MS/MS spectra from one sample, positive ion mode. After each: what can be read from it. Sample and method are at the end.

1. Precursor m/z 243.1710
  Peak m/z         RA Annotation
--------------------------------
  123.1163         98 C9H15+ loss of C3H8N2O3
  154.1228        233 C9H16NO+ loss of C3H7NO2
  164.1420         44 C11H18N+ loss of CH5NO3
  167.1136         45
  200.1641        999 C11H22NO2+ loss of HNCO
  201.1668        130
  207.1325         63
  213.1122         45
  225.2067         63
  229.1479         58
  243.1692        199 C12H23N2O3+ (precursor)
-> Likely formula C12H22N2O3 ([M+H]+, ion C12H23N2O3+). Estimated probability 0.90. Eluted at 3.6 min.

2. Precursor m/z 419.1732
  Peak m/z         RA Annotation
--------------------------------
  146.0934        239 C5H12N3O2+
  159.1177        248
  173.0592        578
  190.0595        327
  193.0824        227
  205.0818        669
  217.0762        291
  235.0987        999
  247.1037        318
  265.1041        630
  266.1125        218 C13H12N7+ loss of C5H9F2NO2
  267.0855        248
  288.1053        242 C14H12F2N5+ loss of C4H9N3O2
  305.0595        297 C12H7F2N6O2+ loss of C6H14N2
  315.0796        384 C14H9F2N6O+ loss of C4H12N2O
  316.0972        263 C13H11FN7O2+ loss of C5H10FN
  331.1206        224 C14H13F2N8+ loss of C4H8O2
  357.2173        257
  373.2541        224
  383.1523        394 C18H17F2N8+ loss of 2 H2O
  386.2096        221
  401.1660        276 C18H19F2N8O+ loss of H2O
-> Formula C18H20F2N8O2 ([M+H]+), rings plus double bonds: 12. No structure assigned. Eluted at 3.6 min.

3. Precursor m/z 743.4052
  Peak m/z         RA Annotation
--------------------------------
  129.0553        176  C6H9O3+
  163.0628        129
  165.0757        325 C6H13O5+
  219.2008         83
  237.2226        237 C16H29O+
  247.0604         72 C13H11O5+
  340.1236         69
  351.1959         75 C23H27O3+
  383.2831        605
  384.2979        177
  385.2800        108
  386.3003         72
  401.2923        999 C22H41O6+
  402.2903        430
  419.3002        413 C22H43O7+
  424.2125         75
  563.3504         76
  564.3544         87
  581.3529        116 C28H53O12+ loss of C6H10O5
  669.2217         69
  740.4090         93
  741.3665         93
-> Composition C34H63O17+; not identified further. Estimated probability 0.91. Eluted at 4.0 min.

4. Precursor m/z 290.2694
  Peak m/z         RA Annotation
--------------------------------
   97.1037          5
  121.1014          5 C9H13+ loss of C7H23NO3
  161.1311          5
  168.1171          7
  224.2385          8 C15H30N+ loss of CH6O3
  236.2381          9 C16H30N+ loss of 3 H2O
  242.2464         33 C15H32NO+ loss of CH4O2
  245.1966          5
  254.2481         82 C16H32NO+ loss of 2 H2O
  266.9862          5
  272.2586        120 C16H34NO2+ loss of H2O
  273.1920         21
  273.2617          5
  274.1934          6
  290.2693        999 C16H36NO3+ (precursor)
-> Likely formula C16H35NO3 ([M+H]+, ion C16H36NO3+). Estimated probability 0.95. Eluted at 4.8 min.

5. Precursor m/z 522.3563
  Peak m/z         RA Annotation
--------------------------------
  104.1075        287 C5H14NO+
  143.1092         25
  159.1066         32
  184.0731        387 C5H15NO4P+
  185.0785        100
  191.1108         21
  199.0421         26
  243.1222         26
  258.1094         22 C8H21NO6P+
  306.2200         22 C15H33NO3P+
  319.1070         22
  339.2868         39 C21H39O3+ loss of C5H14NO4P
  344.2819         21
  365.1921         28
  365.3227         21
  369.2623         29
  385.2959        107
  386.2999         25
  433.2939         23
  465.2430         59
  504.3492         68
  522.3571        999 C26H53NO7P+ (precursor)
-> lysophosphatidylcholine; LPC 18:1; C26H52NO7P; [M+H]+. Eluted at 6.0 min.

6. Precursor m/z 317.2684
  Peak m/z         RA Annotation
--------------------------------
   81.0649        245
   85.0663         89
   85.1014         78   C6H13+
   95.0871        262
   97.0985         98
  105.0336         97
  109.1008        322   C8H13+
  123.1224        119
  137.1344         79
  143.1418         97 C9H19O+ loss of C9H18O3
  175.1445         72
  207.2099        225 C15H27+ loss of C3H10O4
  225.2195        595 C15H29O+ loss of C3H8O3
  227.1336         72
  227.2312         72
  233.1963         78
  282.2458         83
  299.2601        999 C18H35O3+ loss of H2O
  300.2601        273
  315.1404        204
  315.1839        100
  315.2709         83
-> Likely formula C18H36O4 ([M+H]+, ion C18H37O4+). Estimated probability 0.97. Eluted at 6.8 min.

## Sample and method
Species: Homo sapiens
Mass spectrometer: maXis
Preparation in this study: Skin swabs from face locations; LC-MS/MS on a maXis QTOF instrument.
Material: facial skin swab
Treatment: Colgate facial cleanser
Time: day 14, 0 hours after use
Project: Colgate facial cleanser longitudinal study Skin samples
Keywords: Facial cleanser, skin, temporal
MassIVE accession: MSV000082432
